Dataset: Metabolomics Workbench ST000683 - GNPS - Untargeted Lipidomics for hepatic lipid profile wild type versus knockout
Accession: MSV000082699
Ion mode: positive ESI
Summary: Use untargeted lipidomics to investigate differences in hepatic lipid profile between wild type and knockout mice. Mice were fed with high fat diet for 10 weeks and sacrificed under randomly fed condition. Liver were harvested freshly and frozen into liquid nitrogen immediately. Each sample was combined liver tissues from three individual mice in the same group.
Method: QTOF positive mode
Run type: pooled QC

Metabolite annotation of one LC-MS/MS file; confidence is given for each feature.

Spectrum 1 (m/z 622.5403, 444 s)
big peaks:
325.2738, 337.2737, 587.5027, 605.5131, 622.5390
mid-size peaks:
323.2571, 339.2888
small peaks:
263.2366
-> [M+NH4]+ of DG 17:1_18:2, C38H68O5 (rule-based lipid annotation).
Assigned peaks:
- 622.5390 = C38H72NO5+ (precursor)
- 605.5131 = C38H69O5+ (loss of NH3)
- 587.5027 = C38H67O4+ (loss of H2O + NH3)
- 339.2888 = C21H39O3+
- 337.2737 = C21H37O3+
- 325.2738 = C20H37O3+
- 323.2571 = C20H35O3+

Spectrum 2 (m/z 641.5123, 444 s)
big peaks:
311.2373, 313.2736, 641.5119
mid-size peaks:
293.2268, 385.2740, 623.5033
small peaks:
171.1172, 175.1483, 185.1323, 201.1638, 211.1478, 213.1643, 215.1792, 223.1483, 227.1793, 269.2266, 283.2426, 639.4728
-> C41H69O5+; most likely C41H68O5 as [M+H]+. No structure assigned. (p = 0.99).
Assigned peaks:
- 641.5119 = C41H69O5+ (precursor)
- 623.5033 = C41H67O4+ (loss of H2O)
- 385.2740 = C25H37O3+
- 313.2736 = C19H37O3+
- 311.2373 = C22H31O+
- 293.2268 = C22H29+
- 269.2266 = C20H29+
- 227.1793 = C17H23+

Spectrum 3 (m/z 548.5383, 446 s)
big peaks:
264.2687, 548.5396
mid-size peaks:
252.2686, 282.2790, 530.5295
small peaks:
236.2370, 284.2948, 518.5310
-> Composition C36H70NO2+; not identified further. (p = 1.00).
Assigned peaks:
- 548.5396 = C36H70NO2+ (precursor)
- 530.5295 = C36H68NO+ (loss of H2O)
- 518.5310 = C35H68NO+ (loss of CH2O)
- 282.2790 = C18H36NO+
- 264.2687 = C18H34N+
- 252.2686 = C17H34N+

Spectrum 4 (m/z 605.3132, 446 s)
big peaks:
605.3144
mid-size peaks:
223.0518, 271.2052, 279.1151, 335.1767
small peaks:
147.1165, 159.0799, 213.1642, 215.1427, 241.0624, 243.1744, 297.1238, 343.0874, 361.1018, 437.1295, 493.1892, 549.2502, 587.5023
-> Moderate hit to Bis (2,4-di-tert-butylphenyl) pentaerythritol diphosphite, c1(C(C)(C)C)cc(C(C)(C)C)ccc1OP1OCC2(CO1)COP(Oc1ccc(C(C)(C)C)cc1C(C)(C)C)OC2; C33H50O6P2 as [M+H]+. The formula is firmer than the structure.
Assigned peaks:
- 605.3144 = C33H51O6P2+ (precursor)
- 279.1151 = C15H20O3P+
- 271.2052 = C19H27O+
- 243.1744 = C17H23O+
- 223.0518 = C11H12O3P+
- 215.1427 = C15H19O+
- 213.1642 = C16H21+
- 159.0799 = C11H11O+

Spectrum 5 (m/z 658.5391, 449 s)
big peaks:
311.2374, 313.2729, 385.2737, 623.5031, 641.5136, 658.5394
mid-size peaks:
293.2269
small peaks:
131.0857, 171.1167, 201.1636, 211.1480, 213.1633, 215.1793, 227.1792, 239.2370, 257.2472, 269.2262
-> diacylglycerol; DG 16:0_22:6; C41H68O5; [M+NH4]+.
Assigned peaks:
- 658.5394 = C41H72NO5+ (precursor)
- 641.5136 = C41H69O5+ (loss of NH3)
- 623.5031 = C41H67O4+ (loss of H2O + NH3)
- 385.2737 = C25H37O3+
- 313.2729 = C19H37O3+
- 311.2374 = C22H31O+
- 293.2269 = C22H29+
- 227.1792 = C17H23+

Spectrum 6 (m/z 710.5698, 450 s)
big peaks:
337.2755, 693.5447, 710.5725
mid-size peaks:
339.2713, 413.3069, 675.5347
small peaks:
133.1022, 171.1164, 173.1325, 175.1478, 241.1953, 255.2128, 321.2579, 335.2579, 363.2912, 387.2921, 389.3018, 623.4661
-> diacylglycerol; DG 18:2_24:6; C45H72O5; [M+NH4]+.
Assigned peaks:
- 710.5725 = C45H76NO5+ (precursor)
- 693.5447 = C45H73O5+ (loss of NH3)
- 675.5347 = C45H71O4+ (loss of H2O + NH3)
- 413.3069 = C27H41O3+
- 363.2912 = C23H39O3+
- 337.2755 = C21H37O3+
- 321.2579 = C24H33+
- 241.1953 = C18H25+

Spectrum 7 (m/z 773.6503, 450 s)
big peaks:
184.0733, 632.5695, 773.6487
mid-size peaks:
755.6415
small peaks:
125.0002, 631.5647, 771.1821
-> Lipid: SM 39:1;O2 (C44H89N2O6P, [M+H]+).
Assigned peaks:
- 773.6487 = C44H90N2O6P+ (precursor)
- 755.6415 = C44H88N2O5P+ (loss of H2O)
- 184.0733 = C5H15NO4P+
- 125.0002 = C2H6O4P+

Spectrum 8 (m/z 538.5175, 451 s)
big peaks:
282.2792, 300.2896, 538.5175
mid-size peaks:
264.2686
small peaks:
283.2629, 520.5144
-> C34H68NO3+; most likely C34H67NO3 as [M+H]+. No structure assigned. (p = 0.93).
Assigned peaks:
- 538.5175 = C34H68NO3+ (precursor)
- 300.2896 = C18H38NO2+
- 282.2792 = C18H36NO+
- 264.2686 = C18H34N+
Ranked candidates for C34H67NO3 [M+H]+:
- 2-(hexadecanoylamino)ethyl hexadecanoate, CCCCCCCCCCCCCCCC(=O)NCCOC(=O)CCCCCCCCCCCCCCC, p=0.28
- N-hexadecanoyl-N-(2-hydroxyethyl)hexadecanamide, CCCCCCCCCCCCCCCC(=O)N(CCO)C(=O)CCCCCCCCCCCCCCC, p=0.18
- 2-(2-heptylnonanoylamino)ethyl 2-hexyldecanoate, CCCCCCCCC(CCCCCC)C(=O)OCCNC(=O)C(CCCCCCC)CCCCCCC, p=0.04
- something else, p=0.50

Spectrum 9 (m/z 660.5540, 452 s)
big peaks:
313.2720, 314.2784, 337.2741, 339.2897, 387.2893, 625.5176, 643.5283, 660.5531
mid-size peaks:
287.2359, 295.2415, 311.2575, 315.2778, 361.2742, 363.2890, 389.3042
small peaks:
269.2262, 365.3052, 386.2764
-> Lipid: DG 38:5 (C41H70O5, [M+NH4]+).
Assigned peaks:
- 660.5531 = C41H74NO5+ (precursor)
- 643.5283 = C41H71O5+ (loss of NH3)
- 625.5176 = C41H69O4+ (loss of H2O + NH3)
- 389.3042 = C25H41O3+
- 387.2893 = C25H39O3+
- 363.2890 = C23H39O3+
- 361.2742 = C23H37O3+
- 339.2897 = C21H39O3+
- 337.2741 = C21H37O3+
- 313.2720 = C19H37O3+
- 311.2575 = C19H35O3+
- 295.2415 = C22H31+
- 287.2359 = C20H31O+
- 269.2262 = C20H29+

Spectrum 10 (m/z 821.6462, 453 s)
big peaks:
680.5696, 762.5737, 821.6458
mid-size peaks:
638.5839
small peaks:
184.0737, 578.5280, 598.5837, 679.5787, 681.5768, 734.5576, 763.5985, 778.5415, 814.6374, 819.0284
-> C46H91N2NaO6P+; most likely C46H91N2O6P as [M+Na]+. No structure assigned. (p = 0.91).
Assigned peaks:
- 821.6458 = C46H91N2NaO6P+ (precursor)
- 763.5985 = C44H85NaO6P+ (loss of C2H6N2)
- 762.5737 = C43H82NNaO6P+ (loss of C3H9N)
- 680.5696 = C39H80NNaO4P+

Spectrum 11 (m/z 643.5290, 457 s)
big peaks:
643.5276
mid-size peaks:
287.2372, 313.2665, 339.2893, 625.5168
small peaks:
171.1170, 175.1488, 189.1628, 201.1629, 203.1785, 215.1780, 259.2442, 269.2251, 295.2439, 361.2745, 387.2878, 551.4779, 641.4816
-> C41H71O5+; most likely C41H70O5 as [M+H]+. No structure assigned. (p = 0.95).
Assigned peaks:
- 643.5276 = C41H71O5+ (precursor)
- 625.5168 = C41H69O4+ (loss of H2O)
- 387.2878 = C25H39O3+
- 361.2745 = C23H37O3+
- 339.2893 = C21H39O3+
- 295.2439 = C22H31+
- 287.2372 = C20H31O+
- 269.2251 = C20H29+
- 203.1785 = C15H23+
- 201.1629 = C15H21+
- 189.1628 = C14H21+
- 175.1488 = C13H19+

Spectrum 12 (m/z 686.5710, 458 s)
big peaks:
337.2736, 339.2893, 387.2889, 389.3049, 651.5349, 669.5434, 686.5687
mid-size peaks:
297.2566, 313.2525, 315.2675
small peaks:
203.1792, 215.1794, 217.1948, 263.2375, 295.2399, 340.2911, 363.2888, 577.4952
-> Lipid: DG 40:6 (C43H72O5, [M+NH4]+).
Assigned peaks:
- 686.5687 = C43H76NO5+ (precursor)
- 669.5434 = C43H73O5+ (loss of NH3)
- 651.5349 = C43H71O4+ (loss of H2O + NH3)
- 389.3049 = C25H41O3+
- 387.2889 = C25H39O3+
- 339.2893 = C21H39O3+
- 337.2736 = C21H37O3+
- 315.2675 = C22H35O+
- 313.2525 = C22H33O+
- 297.2566 = C22H33+

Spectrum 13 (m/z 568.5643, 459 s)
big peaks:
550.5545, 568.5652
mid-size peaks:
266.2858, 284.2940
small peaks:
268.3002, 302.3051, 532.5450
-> Cer 36:0;O2, C36H73NO3, [M+H]+ (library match).
Assigned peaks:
- 568.5652 = C36H74NO3+ (precursor)
- 550.5545 = C36H72NO2+ (loss of H2O)
- 532.5450 = C36H70NO+ (loss of 2 H2O)
- 302.3051 = C18H40NO2+
- 284.2940 = C18H38NO+
- 266.2858 = C18H36N+

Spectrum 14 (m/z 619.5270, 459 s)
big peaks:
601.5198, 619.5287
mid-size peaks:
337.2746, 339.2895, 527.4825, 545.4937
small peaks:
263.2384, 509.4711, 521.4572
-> C39H71O5+; most likely C39H70O5 as [M+H]+. No structure assigned. (p = 0.97).
Assigned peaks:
- 619.5287 = C39H71O5+ (precursor)
- 601.5198 = C39H69O4+ (loss of H2O)
- 545.4937 = C36H65O3+ (loss of C3H6O2)
- 527.4825 = C36H63O2+ (loss of C3H8O3)
- 509.4711 = C36H61O+
- 339.2895 = C21H39O3+
- 337.2746 = C21H37O3+

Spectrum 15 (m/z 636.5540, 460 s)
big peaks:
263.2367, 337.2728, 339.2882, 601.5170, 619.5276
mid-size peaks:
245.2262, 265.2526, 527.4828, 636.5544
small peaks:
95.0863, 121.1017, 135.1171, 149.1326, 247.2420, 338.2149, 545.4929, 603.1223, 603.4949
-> Level 3: DG 18:1_18:2 | C39H70O5 | [M+NH4]+.
Assigned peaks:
- 636.5544 = C39H74NO5+ (precursor)
- 619.5276 = C39H71O5+ (loss of NH3)
- 601.5170 = C39H69O4+ (loss of H2O + NH3)
- 545.4929 = C36H65O3+ (loss of C3H9NO2)
- 527.4828 = C36H63O2+
- 339.2882 = C21H39O3+
- 337.2728 = C21H37O3+
- 265.2526 = C18H33O+
- 263.2367 = C18H31O+
- 247.2420 = C18H31+
- 245.2262 = C18H29+

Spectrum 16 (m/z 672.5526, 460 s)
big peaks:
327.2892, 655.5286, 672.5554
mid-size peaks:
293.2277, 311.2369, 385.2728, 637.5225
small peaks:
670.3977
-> diacylglycerol; DG 17:0_22:6; C42H70O5; [M+NH4]+.
Assigned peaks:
- 672.5554 = C42H74NO5+ (precursor)
- 655.5286 = C42H71O5+ (loss of NH3)
- 637.5225 = C42H69O4+ (loss of H2O + NH3)
- 385.2728 = C25H37O3+
- 327.2892 = C20H39O3+
- 311.2369 = C22H31O+
- 293.2277 = C22H29+

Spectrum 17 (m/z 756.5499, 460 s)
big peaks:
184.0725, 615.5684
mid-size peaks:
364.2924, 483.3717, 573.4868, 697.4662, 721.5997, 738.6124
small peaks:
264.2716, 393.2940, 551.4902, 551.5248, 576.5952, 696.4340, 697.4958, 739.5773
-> Level 3: PC 34:3 | C42H78NO8P | [M+H]+.
Assigned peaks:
- 615.5684 = C41H75O3+
- 573.4868 = C37H65O4+
- 184.0725 = C5H15NO4P+

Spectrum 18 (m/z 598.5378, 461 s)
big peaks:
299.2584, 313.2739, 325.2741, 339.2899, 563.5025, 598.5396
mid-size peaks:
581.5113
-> diacylglycerol; DG 33:1; C36H68O5; [M+NH4]+. Sum composition; the individual chains are not resolved.
Assigned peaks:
- 598.5396 = C36H72NO5+ (precursor)
- 581.5113 = C36H69O5+ (loss of NH3)
- 563.5025 = C36H67O4+ (loss of H2O + NH3)
- 339.2899 = C21H39O3+
- 325.2741 = C20H37O3+
- 313.2739 = C19H37O3+
- 299.2584 = C18H35O3+

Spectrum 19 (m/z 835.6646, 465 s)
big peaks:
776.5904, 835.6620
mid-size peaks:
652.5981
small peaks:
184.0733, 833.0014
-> Lipid SM 42:2;O2 (C47H93N2O6P, [M+Na]+); chains and positions are not fixed. (p = 0.95).
Assigned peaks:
- 835.6620 = C47H93N2NaO6P+ (precursor)
- 776.5904 = C44H84NNaO6P+ (loss of C3H9N)

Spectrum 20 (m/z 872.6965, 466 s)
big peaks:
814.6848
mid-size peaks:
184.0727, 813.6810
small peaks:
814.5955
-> Unknown.

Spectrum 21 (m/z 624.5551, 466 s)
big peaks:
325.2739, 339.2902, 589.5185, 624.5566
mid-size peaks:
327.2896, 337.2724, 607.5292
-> [M+NH4]+ of DG 17:1_18:1, C38H70O5 (rule-based lipid annotation).
Assigned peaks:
- 624.5566 = C38H74NO5+ (precursor)
- 607.5292 = C38H71O5+ (loss of NH3)
- 589.5185 = C38H69O4+ (loss of H2O + NH3)
- 339.2902 = C21H39O3+
- 337.2724 = C21H37O3+
- 327.2896 = C20H39O3+
- 325.2739 = C20H37O3+

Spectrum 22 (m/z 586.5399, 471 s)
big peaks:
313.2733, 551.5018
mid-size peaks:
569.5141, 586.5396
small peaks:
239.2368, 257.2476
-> DG 16:0_16:0, C35H68O5, [M+NH4]+; diacylglycerol by its class-specific fragments.
Assigned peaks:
- 586.5396 = C35H72NO5+ (precursor)
- 569.5141 = C35H69O5+ (loss of NH3)
- 551.5018 = C35H67O4+ (loss of H2O + NH3)
- 313.2733 = C19H37O3+

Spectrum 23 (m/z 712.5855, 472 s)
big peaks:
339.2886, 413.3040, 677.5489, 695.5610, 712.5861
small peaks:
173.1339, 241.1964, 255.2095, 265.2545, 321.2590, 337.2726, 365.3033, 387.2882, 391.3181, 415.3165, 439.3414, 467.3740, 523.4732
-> Fragments are those of a diacylglycerol. Mass fits DG 18:1_24:6, C45H74O5, as [M+NH4]+.
Assigned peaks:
- 712.5861 = C45H78NO5+ (precursor)
- 695.5610 = C45H75O5+ (loss of NH3)
- 677.5489 = C45H73O4+ (loss of H2O + NH3)
- 413.3040 = C27H41O3+
- 339.2886 = C21H39O3+
- 337.2726 = C21H37O3+
- 321.2590 = C24H33+

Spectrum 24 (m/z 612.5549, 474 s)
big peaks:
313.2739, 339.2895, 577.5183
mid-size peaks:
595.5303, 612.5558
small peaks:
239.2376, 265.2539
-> Lipid: DG 16:0_18:1 (C37H70O5, [M+NH4]+).
Assigned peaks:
- 612.5558 = C37H74NO5+ (precursor)
- 595.5303 = C37H71O5+ (loss of NH3)
- 577.5183 = C37H69O4+ (loss of H2O + NH3)
- 339.2895 = C21H39O3+
- 313.2739 = C19H37O3+

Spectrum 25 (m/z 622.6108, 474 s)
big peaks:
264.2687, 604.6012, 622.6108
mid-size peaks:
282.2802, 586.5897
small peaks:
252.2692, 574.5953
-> Cer 18:1;O2/22:0, C40H79NO3, [M+H]+; ceramide by its class-specific fragments.
Assigned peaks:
- 622.6108 = C40H80NO3+ (precursor)
- 604.6012 = C40H78NO2+ (loss of H2O)
- 586.5897 = C40H76NO+ (loss of 2 H2O)
- 282.2802 = C18H36NO+
- 264.2687 = C18H34N+

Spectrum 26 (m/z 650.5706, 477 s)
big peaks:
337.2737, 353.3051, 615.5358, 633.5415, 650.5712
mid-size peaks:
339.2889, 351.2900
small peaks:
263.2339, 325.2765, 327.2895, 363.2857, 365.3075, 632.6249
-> Fragments are those of a diacylglycerol. Mass fits DG 37:3, C40H72O5, as [M+NH4]+.
Assigned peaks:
- 650.5712 = C40H76NO5+ (precursor)
- 615.5358 = C40H71O4+ (loss of H2O + NH3)
- 353.3051 = C22H41O3+
- 351.2900 = C22H39O3+
- 339.2889 = C21H39O3+
- 337.2737 = C21H37O3+

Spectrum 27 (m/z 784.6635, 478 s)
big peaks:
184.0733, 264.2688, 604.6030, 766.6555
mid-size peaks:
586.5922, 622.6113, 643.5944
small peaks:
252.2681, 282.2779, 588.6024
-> C46H90NO8+; most likely C46H89NO8 as [M+H]+. No structure assigned. Class: Sphingolipids. (p = 1.00).
Assigned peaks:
- 766.6555 = C46H88NO7+ (loss of H2O)
- 622.6113 = C40H80NO3+
- 604.6030 = C40H78NO2+
- 586.5922 = C40H76NO+
- 264.2688 = C18H34N+
- 184.0733 = C9H12O4+•

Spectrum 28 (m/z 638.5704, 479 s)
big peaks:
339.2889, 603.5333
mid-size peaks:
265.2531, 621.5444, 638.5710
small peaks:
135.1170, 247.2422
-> Lipid: DG 18:1_18:1 (C39H72O5, [M+NH4]+).
Assigned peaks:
- 638.5710 = C39H76NO5+ (precursor)
- 621.5444 = C39H73O5+ (loss of NH3)
- 603.5333 = C39H71O4+ (loss of H2O + NH3)
- 339.2889 = C21H39O3+
- 265.2531 = C18H33O+

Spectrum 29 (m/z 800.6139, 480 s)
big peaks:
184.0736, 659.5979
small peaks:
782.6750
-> Composition C45H87NO8P+; not identified further. (p = 0.95).
Assigned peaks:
- 659.5979 = C43H79O4+
- 184.0736 = C5H15NO4P+
